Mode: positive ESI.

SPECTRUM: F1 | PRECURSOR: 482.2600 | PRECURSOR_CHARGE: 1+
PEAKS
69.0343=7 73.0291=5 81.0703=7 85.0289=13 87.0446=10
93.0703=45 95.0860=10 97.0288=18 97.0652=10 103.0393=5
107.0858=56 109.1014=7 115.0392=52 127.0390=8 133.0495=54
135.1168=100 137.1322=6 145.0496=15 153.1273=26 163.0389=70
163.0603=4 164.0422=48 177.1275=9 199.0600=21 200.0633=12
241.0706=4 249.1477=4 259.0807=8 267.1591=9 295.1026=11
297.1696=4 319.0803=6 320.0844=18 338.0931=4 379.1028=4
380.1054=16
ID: Likely formula C21H36O11 ([M+NH4]+, ion C21H40NO11+). (p = 1.00). Elutes at 4.3 min.
Annotated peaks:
  69.0343 C4H5O+
  73.0291 C3H5O2+
  81.0703 C6H9+
  85.0289 C4H5O2+
  87.0446 C4H7O2+
  93.0703 C7H9+
  95.0860 C7H11+
  97.0288 C5H5O2+
  97.0652 C6H9O+
  103.0393 C4H7O3+
  107.0858 C8H11+
  109.1014 C8H13+
  115.0392 C5H7O3+
  127.0390 C6H7O3+
  133.0495 C5H9O4+
  135.1168 C10H15+
  137.1322 C10H17+
  145.0496 C6H9O4+
  153.1273 C10H17O+
  163.0389 C9H7O3+
  163.0603 C6H11O5+
  177.1275 C12H17O+
  199.0600 C9H11O5+
  241.0706 C11H13O6+
  259.0807 C11H15O7+
  295.1026 C11H19O9+

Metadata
Source: Gardenia jasminoides
Acquired on: Orbitrap Fusion
Study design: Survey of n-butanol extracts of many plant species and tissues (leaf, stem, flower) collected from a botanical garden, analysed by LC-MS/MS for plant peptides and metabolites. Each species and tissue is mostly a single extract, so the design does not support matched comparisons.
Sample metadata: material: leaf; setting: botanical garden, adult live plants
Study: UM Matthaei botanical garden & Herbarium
Keywords: Plant peptides
